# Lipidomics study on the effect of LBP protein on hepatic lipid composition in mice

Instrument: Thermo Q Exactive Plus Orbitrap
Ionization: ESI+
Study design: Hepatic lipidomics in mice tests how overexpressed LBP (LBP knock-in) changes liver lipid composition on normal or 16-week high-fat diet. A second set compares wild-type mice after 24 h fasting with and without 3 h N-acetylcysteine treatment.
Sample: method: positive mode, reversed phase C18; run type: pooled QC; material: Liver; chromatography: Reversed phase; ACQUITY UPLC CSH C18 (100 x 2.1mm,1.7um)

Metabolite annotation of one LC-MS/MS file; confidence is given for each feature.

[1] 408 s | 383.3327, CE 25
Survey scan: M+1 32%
[81.0709,33] C6H9+, [95.0864,6] C7H11+, [107.0501,7] C7H7O+, [109.1020,8] C8H13+, [157.1024,10] C12H13+, [163.1493,6] C12H19+, [247.2437,7] C18H31+, [365.3210,8], [383.3324,1000] C27H43O+ precursor
Call: Ion formula C27H43O+; adduct and structure open. Likely class: Steroids and steroid derivatives. Estimated probability 1.00.

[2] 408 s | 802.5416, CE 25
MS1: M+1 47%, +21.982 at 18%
[86.0973,49] C5H12N+, [125.0007,22], [184.0742,1000] C5H15NO4P+, [185.0784,32], [661.4827,107] C43H66O3P+, [759.4603,23]
Call: [M+H]+ of PC 38:8, C46H76NO8P (rule-based lipid annotation).

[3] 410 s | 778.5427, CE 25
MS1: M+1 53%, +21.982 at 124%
[86.0975,40], [125.0005,21], [184.0742,1000] C5H15NO4P+, [185.0775,20], [778.5441,48] C44H77NO8P+ precursor
Call: PC 36:6, C44H76NO8P, [M+H]+; phosphatidylcholine by its class-specific fragments. Sum composition; the individual chains are not resolved.

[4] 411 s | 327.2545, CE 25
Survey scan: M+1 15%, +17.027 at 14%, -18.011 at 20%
[81.0707,244] C6H9+, [83.0866,169] C6H11+, [89.0606,117], [95.0865,306] C7H11+, [97.1021,158] C7H13+, [109.1019,218] C8H13+, [111.1181,127] C8H15+, [121.1021,126] C9H13+, [123.1178,168] C9H15+, [217.1967,164] C16H25+, [225.2221,162], [271.2278,280], [295.2267,214], [327.2543,1000] C19H35O4+ precursor
Call: Ion formula C19H35O4+; adduct and structure open. Estimated probability 0.97.

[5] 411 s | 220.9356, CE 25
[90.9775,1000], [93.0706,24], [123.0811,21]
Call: Unknown.

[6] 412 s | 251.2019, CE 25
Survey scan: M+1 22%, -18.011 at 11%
[81.0708,203] C6H9+, [93.0709,149] C7H9+, [95.0866,208] C7H11+, [107.0866,154] C8H11+, [109.1021,160] C8H13+, [121.1022,203] C9H13+, [127.1127,128] C8H15O+, [133.1019,105] C10H13+, [135.0812,129] C9H11O+, [135.1177,156] C10H15+, [147.1174,133] C11H15+, [215.1807,231] C16H23+ (2 H2O lost), [233.1915,366] C16H25O+ (H2O lost), [251.2018,1000] C16H27O2+ precursor
Call: Ion formula C16H27O2+; adduct and structure open. Estimated probability 1.00.

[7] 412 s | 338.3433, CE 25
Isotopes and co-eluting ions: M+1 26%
[81.0709,180] C6H9+, [83.0864,179] C6H11+, [95.0864,215] C7H11+, [97.1021,202] C7H13+, [100.0766,90] C5H10NO+, [109.1020,143] C8H13+, [111.1180,164] C8H15+, [114.0924,110] C6H12NO+, [121.1023,111] C9H13+, [135.1176,161] C10H15+, [163.1487,84] C12H19+, [303.3064,284] C22H39+ (H2O + NH3 lost), [321.3169,336] C22H41O+ (NH3 lost), [338.3432,1000] C22H44NO+ precursor
Call: Lipid FA 22:1 amide (C22H43NO, [M+H]+); chains and positions are not fixed. Estimated probability 0.94.

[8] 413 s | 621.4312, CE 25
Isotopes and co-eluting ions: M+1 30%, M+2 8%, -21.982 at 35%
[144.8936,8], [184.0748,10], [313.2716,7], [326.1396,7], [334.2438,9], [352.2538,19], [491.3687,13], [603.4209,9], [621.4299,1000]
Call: Unassigned.

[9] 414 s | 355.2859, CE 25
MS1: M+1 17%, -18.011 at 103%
[81.0709,278] C6H9+, [83.0866,194] C6H11+, [95.0865,345] C7H11+, [97.1023,268] C7H13+, [109.1019,325] C8H13+, [111.1177,126] C8H15+, [123.1178,165] C9H15+, [245.2268,157], [253.2533,148], [263.2386,190] C18H31O+ (C3H8O3 lost), [285.0112,147], [299.2609,178] C18H35O3+ (C3H4O lost), [308.9020,239], [355.2880,1000] C21H39O4+ precursor
Call: Ion formula C21H39O4+; adduct and structure open. Possibly formed in the source. Estimated probability 0.99.

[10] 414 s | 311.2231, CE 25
[81.0708,590] C6H9+, [95.0866,522] C7H11+, [107.0867,296] C8H11+, [109.1022,450] C8H13+, [121.1022,511] C9H13+, [123.1180,319] C9H15+, [135.1176,294] C10H15+, [164.9218,832], [227.1327,440], [247.2079,345] C17H27O+ (CH2O2 + H2O lost), [275.2017,903], [279.2329,648], [293.2130,1000] C18H29O3+ (H2O lost), [311.2234,296] C18H31O4+ precursor
Call: Ion formula C18H31O4+; adduct and structure open. Estimated probability 0.98.

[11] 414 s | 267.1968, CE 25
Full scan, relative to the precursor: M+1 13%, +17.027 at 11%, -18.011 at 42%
[81.0708,221] C6H9+, [95.0866,284] C7H11+, [109.1021,168] C8H13+, [121.1023,138] C9H13+, [123.1179,138] C9H15+, [147.1176,140] C11H15+, [151.1127,142] C10H15O+, [169.0865,133], [203.1801,130], [221.1915,234] C15H25O+ (CH2O2 lost), [231.1754,130] C16H23O+ (2 H2O lost), [239.2014,248], [249.1861,838] C16H25O2+ (H2O lost), [267.1962,1000] C16H27O3+ precursor
Call: Level 3: related to FA 18:2;O, with -C2H6 (-30.0470 Da). So [M+H]+ of C16H26O3. The scaffold is a hypothesis.

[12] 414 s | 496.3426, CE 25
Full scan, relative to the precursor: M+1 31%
[77.0620,28], [86.0974,68] C5H12N+, [89.0605,67], [104.1079,756] C5H14NO+, [120.9216,29], [133.0870,97], [184.0742,1000] C5H15NO4P+, [221.7570,27], [283.1754,100], [478.3318,146] C24H49NO6P+ (H2O lost), [496.3429,447] C24H51NO7P+ precursor
Call: Fragments are those of a lysophosphatidylcholine. Mass fits LPC 16:0, C24H50NO7P, as [M+H]+. Branching and the place of the chain on the backbone are not determined.

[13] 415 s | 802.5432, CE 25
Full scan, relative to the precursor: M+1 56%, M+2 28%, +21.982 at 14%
[86.0975,52] C5H12N+, [125.0005,25], [184.0742,1000] C5H15NO4P+, [802.5411,50] C46H77NO8P+ precursor
Call: PC 38:8, C46H76NO8P, [M+H]+; phosphatidylcholine by its class-specific fragments.

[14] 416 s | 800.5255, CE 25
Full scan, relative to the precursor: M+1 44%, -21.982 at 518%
[86.0976,91] C5H12N+, [125.0006,26], [146.9825,117] C2H5NaO4P+, [184.0743,1000], [595.4714,37], [617.4583,266], [664.4556,41] C41H63NO4P+, [741.4516,103] C41H67NaO8P+ (C3H9N lost), [782.5613,21], [800.5229,142] C44H76NNaO8P+ precursor
Call: Ion formula C44H76NNaO8P+; adduct and structure open. Likely class: Glycerophospholipids. Estimated probability 0.98.

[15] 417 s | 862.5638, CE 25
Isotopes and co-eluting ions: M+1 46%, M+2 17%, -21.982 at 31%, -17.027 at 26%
[79.0554,52] C6H7+, [91.0550,56] C7H7+, [93.0701,58] C7H9+, [95.0864,84] C7H11+, [105.0710,63] C8H9+, [119.0862,89] C9H11+, [121.1024,75] C9H13+, [133.1024,59] C10H13+, [168.0405,59], [184.0748,75] C5H15NO4P+, [203.1805,82] C15H23+, [301.2211,61], [361.2749,735], [387.2910,1000] C25H39O3+
Call: Ion formula C48H81NO10P+; adduct and structure open. Likely class: Glycerophospholipids. Estimated probability 0.92.

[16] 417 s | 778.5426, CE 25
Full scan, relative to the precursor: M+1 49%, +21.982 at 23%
[86.0974,46] C5H12N+, [125.0005,23], [184.0741,1000] C5H15NO4P+, [778.5454,50] C44H77NO8P+ precursor
Call: C44H77NO8P+; most likely C44H76NO8P as [M+H]+. No structure assigned. Likely class: Glycerophospholipids. Estimated probability 0.97.

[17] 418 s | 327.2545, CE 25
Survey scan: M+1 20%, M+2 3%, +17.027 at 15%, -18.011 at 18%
[81.0708,225] C6H9+, [83.0867,161] C6H11+, [89.0608,139], [95.0863,351] C7H11+, [97.1019,232] C7H13+, [109.1021,270] C8H13+, [121.1024,130] C9H13+, [123.1178,192] C9H15+, [137.1331,124] C10H17+, [217.1969,177] C16H25+, [225.2221,149], [271.2272,289], [295.2283,144] C18H31O3+ (CH4O lost), [327.2546,1000] C19H35O4+ precursor
Call: Ion formula C19H35O4+; adduct and structure open. Estimated probability 0.97.

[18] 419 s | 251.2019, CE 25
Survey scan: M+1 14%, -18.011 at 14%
[81.0706,186] C6H9+, [93.0708,119] C7H9+, [95.0862,207] C7H11+, [107.0863,142] C8H11+, [109.1018,175] C8H13+, [119.0863,203] C9H11+, [121.1016,210] C9H13+, [133.1019,118] C10H13+, [135.1172,151] C10H15+, [147.1170,116], [159.1171,134], [215.1797,239], [233.1912,315] C16H25O+ (H2O lost), [251.2022,1000] C16H27O2+ precursor
Call: Ion formula C16H27O2+; adduct and structure open. Estimated probability 1.00.

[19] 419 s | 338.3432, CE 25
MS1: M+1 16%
[81.0708,161] C6H9+, [83.0863,174] C6H11+, [90.9782,94], [95.0864,153] C7H11+, [97.1020,284] C7H13+, [100.0764,114] C5H10NO+, [109.1019,106] C8H13+, [111.1176,173] C8H15+, [114.0921,125] C6H12NO+, [135.1172,118] C10H15+, [149.1328,119] C11H17+, [303.3064,292] C22H39+ (H2O + NH3 lost), [321.3167,339] C22H41O+ (NH3 lost), [338.3435,1000] C22H44NO+ precursor
Call: Lipid FA 22:1 amide (C22H43NO, [M+H]+); chains and positions are not fixed. Estimated probability 0.95.

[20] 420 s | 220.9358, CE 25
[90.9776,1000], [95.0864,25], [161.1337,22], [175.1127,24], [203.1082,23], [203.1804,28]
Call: Unknown.

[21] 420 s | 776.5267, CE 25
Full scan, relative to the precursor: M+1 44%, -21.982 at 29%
[86.0974,51] C5H12N+, [125.0007,25], [167.0563,24], [184.0742,1000] C5H15NO4P+, [185.0774,31], [223.0643,32], [285.0098,56], [299.0631,74], [355.0714,177], [359.0302,87], [371.1018,44], [429.0883,31], [776.5225,61] C44H75NO8P+ precursor
Call: phosphatidylcholine; PC 36:7; C44H74NO8P; [M+H]+. Sum composition; the individual chains are not resolved.

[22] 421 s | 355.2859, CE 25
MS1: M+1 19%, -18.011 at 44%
[81.0707,285] C6H9+, [83.0861,223] C6H11+, [90.9771,122], [95.0866,356] C7H11+, [97.1019,239] C7H13+, [109.1020,347] C8H13+, [123.1173,214] C9H15+, [155.1432,137], [245.2277,188] C18H29+, [263.2370,209], [285.0122,148], [299.2576,179], [308.9001,251], [355.2889,1000] C21H39O4+ precursor
Call: Ion formula C21H39O4+; adduct and structure open. Possibly formed in the source. Estimated probability 0.99.

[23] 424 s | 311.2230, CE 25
[81.0707,496] C6H9+, [83.0865,365] C6H11+, [95.0868,616] C7H11+, [109.1022,457] C8H13+, [121.1022,428] C9H13+, [135.1174,328] C10H15+, [141.1280,314] C9H17O+, [164.9219,724], [227.2768,410], [247.2072,302] C17H27O+ (CH2O2 + H2O lost), [275.2023,998] C18H27O2+ (2 H2O lost), [279.2329,543], [293.2132,1000] C18H29O3+ (H2O lost), [311.2234,370] C18H31O4+ precursor
Call: Ion formula C18H31O4+; adduct and structure open. Estimated probability 0.97.

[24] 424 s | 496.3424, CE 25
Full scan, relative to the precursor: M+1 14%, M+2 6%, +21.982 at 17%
[86.0975,71] C5H12N+, [89.0606,104], [104.1079,817] C5H14NO+, [133.0877,62], [166.0531,34], [184.0742,1000] C5H15NO4P+, [283.1769,147], [478.3314,131] C24H49NO6P+ (H2O lost), [496.3408,505] C24H51NO7P+ precursor
Call: Fragments are those of a lysophosphatidylcholine. Mass fits LPC 16:0, C24H50NO7P, as [M+H]+. The spectrum gives chain length, not branching or attachment site.

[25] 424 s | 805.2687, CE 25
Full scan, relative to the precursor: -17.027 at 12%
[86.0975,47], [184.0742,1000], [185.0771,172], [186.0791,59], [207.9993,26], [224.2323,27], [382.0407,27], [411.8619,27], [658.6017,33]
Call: Not annotated.

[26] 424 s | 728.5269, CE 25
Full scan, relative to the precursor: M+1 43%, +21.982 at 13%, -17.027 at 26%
[86.0974,37], [184.0743,1000] C5H15NO4P+, [728.5205,87] C40H75NO8P+ precursor
Call: Lipid PC 32:3 (C40H74NO8P, [M+H]+); chains and positions are not fixed. Estimated probability 0.97.

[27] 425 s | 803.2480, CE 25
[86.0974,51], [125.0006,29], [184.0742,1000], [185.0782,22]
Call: Unknown.

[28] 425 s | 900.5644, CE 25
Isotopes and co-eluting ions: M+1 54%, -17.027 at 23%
[81.0709,65] C6H9+, [91.0552,48] C7H7+, [93.0706,41] C7H9+, [95.0863,53] C7H11+, [105.0710,46] C8H9+, [119.0863,46] C9H11+, [121.1025,34], [133.1020,39], [135.1173,35], [184.0749,34], [203.1801,63], [263.2379,42], [337.2751,360], [623.5073,1000]
Call: Fragments are those of a phosphatidylinositol. Mass fits PI 38:6, C47H79O13P, as [M+NH4]+. Sum composition; the individual chains are not resolved.

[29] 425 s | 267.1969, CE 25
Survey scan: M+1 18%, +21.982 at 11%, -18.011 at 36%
[81.0709,169] C6H9+, [93.0708,122] C7H9+, [95.0863,220] C7H11+, [109.1024,147] C8H13+, [119.0865,129] C9H11+, [121.1020,130] C9H13+, [135.1178,115] C10H15+, [147.1176,151] C11H15+, [165.1283,125] C11H17O+, [203.1805,122] C15H23+ (CH2O2 + H2O lost), [221.1917,160] C15H25O+ (CH2O2 lost), [239.2017,141] C15H27O2+ (CO lost), [249.1865,743] C16H25O2+ (H2O lost), [267.1967,1000] C16H27O3+ precursor
Call: Ion formula C16H27O3+; adduct and structure open. Estimated probability 1.00.

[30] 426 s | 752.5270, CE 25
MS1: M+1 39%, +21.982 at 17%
[86.0976,45] C5H12N+, [125.0006,27], [184.0742,1000] C5H15NO4P+, [752.5261,53] C42H75NO8P+ precursor
Call: Lipid PC 34:5 (C42H74NO8P, [M+H]+); chains and positions are not fixed. Estimated probability 0.99.
